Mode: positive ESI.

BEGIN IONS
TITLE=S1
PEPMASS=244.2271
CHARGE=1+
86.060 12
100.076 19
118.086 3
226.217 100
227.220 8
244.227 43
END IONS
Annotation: Ion C14H30NO2+, likely [M+H]+ of C14H29NO2; structure open. Retention 4.5 min.
Fragment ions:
- 86.060 C4H8NO+ (C10H22O lost)
- 100.076 C5H10NO+ (C9H20O lost)
- 226.217 C14H28NO+ (H2O lost)
- 244.227 C14H30NO2+ precursor

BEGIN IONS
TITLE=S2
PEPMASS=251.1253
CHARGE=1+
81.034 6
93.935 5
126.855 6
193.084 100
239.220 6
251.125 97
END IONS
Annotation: Composition C12H20NaO4+; not identified further. Retention 9.3 min.
Fragment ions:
- 81.034 C5H5O+ (C7H15NaO3 lost)
- 193.084 C9H14NaO3+ (C3H6O lost)
- 251.125 C12H20NaO4+ precursor

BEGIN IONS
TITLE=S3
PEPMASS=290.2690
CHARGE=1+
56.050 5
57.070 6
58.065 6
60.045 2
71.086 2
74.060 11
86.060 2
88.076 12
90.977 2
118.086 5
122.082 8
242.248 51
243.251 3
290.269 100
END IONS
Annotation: Composition C16H36NO3+; not identified further. Retention 5.1 min.
Fragment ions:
- 56.050 C3H6N+
- 57.070 C4H9+
- 58.065 C3H8N+
- 71.086 C5H11+
- 74.060 C3H8NO+
- 86.060 C4H8NO+
- 88.076 C4H10NO+
- 118.086 C5H12NO2+ (C11H24O lost)
- 122.082 C4H12NO3+ (C12H24 lost)
- 242.248 C15H32NO+ (CH4O2 lost)
- 290.269 C16H36NO3+ precursor

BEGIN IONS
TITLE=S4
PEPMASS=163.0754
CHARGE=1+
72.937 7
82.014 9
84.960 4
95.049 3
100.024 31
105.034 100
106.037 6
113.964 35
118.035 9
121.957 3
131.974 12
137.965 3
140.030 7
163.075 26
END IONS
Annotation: Composition C10H11O2+; not identified further. Retention 6.5 min.
Fragment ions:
- 105.034 C7H5O+ (C3H6O lost)
- 163.075 C10H11O2+ precursor
Possible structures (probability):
- Benzoylacetone, CC(=O)CC(=O)c1ccccc1 as [M+H]+, p=0.30
- Allyl benzoate, C=CCOC(=O)c1ccccc1 as [M+H]+, p=0.06
- 2-hydroxypropyl benzoate, CC(O)COC(=O)c1ccccc1 as [M+H-H2O]+, p=0.05
- 3-hydroxypropyl benzoate, O=C(OCCCO)c1ccccc1 as [M+H-H2O]+, p=0.03
- none of these, p=0.56

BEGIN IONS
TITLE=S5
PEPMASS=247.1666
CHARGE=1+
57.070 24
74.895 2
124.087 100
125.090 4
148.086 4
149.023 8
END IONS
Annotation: Composition C12H19N6+; not identified further. Retention 8.6 min.
Fragment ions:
- 57.070 C4H9+ (C8H10N6 lost)
- 124.087 C6H10N3+ (C6H9N3 lost)
- 148.086 C8H10N3+ (C4H9N3 lost)

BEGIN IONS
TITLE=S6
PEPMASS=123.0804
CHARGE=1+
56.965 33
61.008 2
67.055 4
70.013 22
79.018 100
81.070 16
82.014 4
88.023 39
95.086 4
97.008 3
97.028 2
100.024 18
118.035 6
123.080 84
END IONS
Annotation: Ion C8H11O+, likely [M+H]+ of C8H10O; structure open. Retention 4.2 min.
Fragment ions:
- 67.055 C5H7+ (C3H4O lost)
- 79.018 C5H3O+ (C3H8 lost)
- 81.070 C6H9+ (C2H2O lost)
- 95.086 C7H11+ (CO lost)
- 123.080 C8H11O+ precursor

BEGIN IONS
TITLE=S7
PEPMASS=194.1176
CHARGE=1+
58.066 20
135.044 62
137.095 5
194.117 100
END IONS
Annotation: Ion C11H16NO2+, likely [M+H]+ of C11H15NO2; structure open. Retention 9.1 min.
Fragment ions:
- 58.066 C3H8N+ (C8H8O2 lost)
- 135.044 C8H7O2+ (C3H9N lost)
- 137.095 C9H13O+ (C2H3NO lost)
- 194.117 C11H16NO2+ precursor
Possible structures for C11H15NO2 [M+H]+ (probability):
- 1,3-Benzodioxolylbutanamine, CCC(N)Cc1ccc2c(c1)OCO2, p=0.10
- CNC(C)Cc1cccc(C(=O)O)c1 (in silico), p=0.06
- 3-[[ethyl(methyl)amino]methyl]benzoic acid, CCN(C)Cc1cccc(C(=O)O)c1, p=0.06
- none of these, p=0.78

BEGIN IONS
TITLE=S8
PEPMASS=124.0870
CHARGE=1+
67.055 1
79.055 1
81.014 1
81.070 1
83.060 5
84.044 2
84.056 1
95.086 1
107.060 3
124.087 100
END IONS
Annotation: Composition C6H10N3+; not identified further. Class: Diazines. Retention 8.3 min.
Fragment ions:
- 67.055 C5H7+ (CH3N3 lost)
- 83.060 C4H7N2+ (C2H3N lost)
- 84.056 C3H6N3+ (C3H4 lost)
- 107.060 C6H7N2+ (NH3 lost)
- 124.087 C6H10N3+ precursor

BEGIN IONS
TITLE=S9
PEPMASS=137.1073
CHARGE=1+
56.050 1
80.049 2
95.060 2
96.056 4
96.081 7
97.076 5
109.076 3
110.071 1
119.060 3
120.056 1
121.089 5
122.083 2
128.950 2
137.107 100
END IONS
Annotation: Composition C8H13N2+; not identified further. Retention 11.8 min.
Fragment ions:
- 56.050 C3H6N+ (C5H7N lost)
- 80.049 C5H6N+ (C3H7N lost)
- 95.060 C5H7N2+ (C3H6 lost)
- 96.081 C6H10N+ (C2H3N lost)
- 97.076 C5H9N2+ (C3H4 lost)
- 109.076 C6H9N2+ (C2H4 lost)
- 121.089 C8H11N+•
- 122.083 C7H10N2+•
- 137.107 C8H13N2+ precursor

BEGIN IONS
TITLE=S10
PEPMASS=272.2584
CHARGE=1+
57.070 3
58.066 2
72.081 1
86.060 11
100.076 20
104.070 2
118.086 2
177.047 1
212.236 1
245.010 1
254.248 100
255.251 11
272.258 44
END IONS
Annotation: Ion C16H34NO2+, likely [M+H]+ of C16H33NO2; structure open. Retention 5.2 min.
Fragment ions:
- 86.060 C4H8NO+ (C12H26O lost)
- 100.076 C5H10NO+ (C11H24O lost)
- 254.248 C16H32NO+ (H2O lost)
- 272.258 C16H34NO2+ precursor
Possible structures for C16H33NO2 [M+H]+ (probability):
- CCCCCCCCCCCCN1CCOC(O)C1 (in silico), p=0.11
- none of these, p=0.89

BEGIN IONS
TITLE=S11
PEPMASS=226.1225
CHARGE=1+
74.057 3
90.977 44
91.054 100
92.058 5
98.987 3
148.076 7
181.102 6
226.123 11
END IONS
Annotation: Composition C15H16NO+; not identified further. Retention 5.1 min.
Fragment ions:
- 91.054 C7H7+ (C8H9NO lost)
- 148.076 C9H10NO+ (C6H6 lost)
- 181.102 C14H13+ (CH3NO lost)
- 226.123 C15H16NO+ precursor

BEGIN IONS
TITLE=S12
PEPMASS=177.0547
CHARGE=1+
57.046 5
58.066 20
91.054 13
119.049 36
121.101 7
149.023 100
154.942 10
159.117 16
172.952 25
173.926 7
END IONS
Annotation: Composition C10H9O3+; not identified further. Retention 5.0 min.
Fragment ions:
- 91.054 C7H7+ (C3H2O3 lost)
- 119.049 C8H7O+ (C2H2O2 lost)
- 149.023 C8H5O3+ (C2H4 lost)
Possible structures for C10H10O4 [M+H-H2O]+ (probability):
- Monoethyl phthalate, CCOC(=O)c1ccccc1C(=O)O, p=0.29
- none of these, p=0.71

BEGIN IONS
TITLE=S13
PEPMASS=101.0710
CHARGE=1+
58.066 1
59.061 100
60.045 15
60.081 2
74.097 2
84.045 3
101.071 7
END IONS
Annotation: Ion C4H9N2O+, likely [M+H]+ of C4H8N2O; structure open. Retention 11.8 min.
Fragment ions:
- 59.061 C2H7N2+ (C2H2O lost)
- 60.045 C2H6NO+ (C2H3N lost)
- 101.071 C4H9N2O+ precursor
Possible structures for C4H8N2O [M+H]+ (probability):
- N-(1-aminoethylidene)acetamide, CC(=O)N=C(C)N, p=0.16
- N-(methyliminomethyl)acetamide, CN=CNC(C)=O, p=0.05
- none of these, p=0.79

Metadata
Instrument: Q Exactive
Method: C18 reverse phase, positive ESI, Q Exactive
Run type: blank
Title: ONR Primary Bile acids
Keywords: GNPS, Metabolomics, Bile acids
Accession: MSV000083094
